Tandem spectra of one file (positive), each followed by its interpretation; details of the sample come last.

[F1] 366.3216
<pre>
[83.0857, 12] (C6H11+)
[85.1013, 100] (C6H13+)
[87.0442, 9] (C4H7O2+)
[89.0598, 85]
[97.1013, 5] (C7H13+)
[99.1169, 10] (C7H15+)
[103.0754, 8] (C5H11O2+)
[117.0910, 10] (C6H13O2+)
[133.0860, 32]
[141.1638, 15] (C10H21+)
[147.1017, 3]
[151.0965, 4]
[175.1330, 4] (C9H19O3+)
[185.1900, 14] (C12H25O+)
[191.1278, 6] (C9H19O4+)
[209.1384, 7] (C9H21O5+)
[229.2163, 9]
[273.2426, 18] (C16H33O3+ (loss of C3H11NO2))
[291.2533, 3]
[331.2849, 3]
[349.2952, 44] (C19H41O5+ (loss of NH3))
[366.3165, 5]
</pre>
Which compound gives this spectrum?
Ion C19H44NO5+, likely [M+NH4]+ of C19H40O5; structure open. Likely class: Organooxygen compounds. It comes off at 10.7 min.

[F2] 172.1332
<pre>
[81.0701, 5] (C6H9+ (loss of C3H9NO2))
[83.0857, 5] (C6H11+ (loss of C3H7NO2))
[85.0651, 2]
[91.0542, 3]
[93.0699, 3]
[95.0856, 8] (C7H11+ (loss of C2H7NO2))
[100.1121, 2]
[101.1155, 2]
[109.1013, 100] (C8H13+ (loss of CH5NO2))
[111.0805, 4] (C7H11O+ (loss of C2H7NO))
[119.0857, 8] (C9H11+ (loss of 2 H2O + NH3))
[137.0963, 7] (C9H13O+ (loss of H2O + NH3))
[154.1228, 4] (C9H16NO+ (loss of H2O))
[155.1068, 18] (C9H15O2+ (loss of NH3))
[172.1332, 7] (C9H18NO2+ precursor)
</pre>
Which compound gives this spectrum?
Ion C9H18NO2+, likely [M+NH4]+ of C9H14O2; structure open. It comes off at 10.4 min.

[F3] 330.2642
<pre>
[81.0701, 23] (C6H9+)
[83.0857, 14] (C6H11+)
[93.0700, 11] (C7H9+)
[95.0856, 22] (C7H11+)
[100.0757, 12]
[107.0855, 17] (C8H11+)
[109.1012, 19] (C8H13+)
[114.0915, 26]
[121.1012, 16]
[130.1592, 74]
[131.1626, 53]
[141.1275, 12] (C9H17O+)
[156.1385, 100] (C9H18NO+)
[157.1420, 85]
[167.1070, 13] (C10H15O2+)
[232.2142, 17]
[250.2251, 19]
[268.2356, 16]
[280.2356, 13]
[281.2114, 21] (C17H29O3+ (loss of CH7NO))
[285.2628, 79]
[286.2462, 42]
</pre>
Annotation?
Composition C18H36NO4+; not identified further. It comes off at 10.3 min.

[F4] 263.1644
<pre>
[81.0701, 17] (C6H9+)
[91.0543, 23] (C7H7+)
[93.0700, 21] (C7H9+)
[95.0493, 9] (C6H7O+)
[95.0856, 34] (C7H11+)
[107.0857, 10] (C8H11+)
[109.1013, 100] (C8H13+)
[119.0856, 46] (C9H11+)
[121.1012, 9]
[133.1013, 9] (C10H13+)
[137.0962, 67] (C9H13O+)
[145.1012, 8] (C11H13+)
[147.1169, 9] (C11H15+)
[161.0963, 8] (C11H13O+)
[171.1168, 8] (C13H15+ (loss of C3H8O3))
[173.0963, 10] (C12H13O+ (loss of C4H10O2))
[189.1275, 16] (C13H17O+ (loss of C3H6O2))
[203.1068, 12] (C13H15O2+ (loss of C3H8O))
[203.1432, 13] (C14H19O+ (loss of C2H4O2))
[213.1276, 18] (C15H17O+ (loss of CH6O2))
[231.1381, 21] (C15H19O2+ (loss of CH4O))
[263.1674, 12] (C16H23O3+ precursor)
</pre>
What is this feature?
Composition C16H23O3+; not identified further. It comes off at 10.5 min.

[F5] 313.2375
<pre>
[81.0701, 10] (C6H9+)
[85.0649, 5] (C5H9O+)
[93.0700, 10] (C7H9+)
[95.0856, 11] (C7H11+)
[107.0856, 27] (C8H11+)
[109.0649, 16] (C7H9O+)
[109.1012, 7] (C8H13+)
[111.0806, 8] (C7H11O+)
[111.1170, 18] (C8H15+)
[121.1012, 14]
[123.0805, 13]
[125.0964, 5] (C8H13O+)
[139.1119, 5] (C9H15O+)
[149.0963, 28] (C10H13O+)
[151.1122, 5] (C10H15O+)
[167.1069, 86] (C10H15O2+)
[169.1225, 12] (C10H17O2+)
[185.1175, 16] (C10H17O3+)
[253.1595, 8]
[295.1711, 7]
[295.2073, 6]
[313.2371, 100] (C18H33O4+ precursor)
</pre>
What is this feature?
Composition C18H33O4+; not identified further. It comes off at 10.4 min.

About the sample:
Source given for the study: environmental samples
Instrument: Q Exactive
Preparation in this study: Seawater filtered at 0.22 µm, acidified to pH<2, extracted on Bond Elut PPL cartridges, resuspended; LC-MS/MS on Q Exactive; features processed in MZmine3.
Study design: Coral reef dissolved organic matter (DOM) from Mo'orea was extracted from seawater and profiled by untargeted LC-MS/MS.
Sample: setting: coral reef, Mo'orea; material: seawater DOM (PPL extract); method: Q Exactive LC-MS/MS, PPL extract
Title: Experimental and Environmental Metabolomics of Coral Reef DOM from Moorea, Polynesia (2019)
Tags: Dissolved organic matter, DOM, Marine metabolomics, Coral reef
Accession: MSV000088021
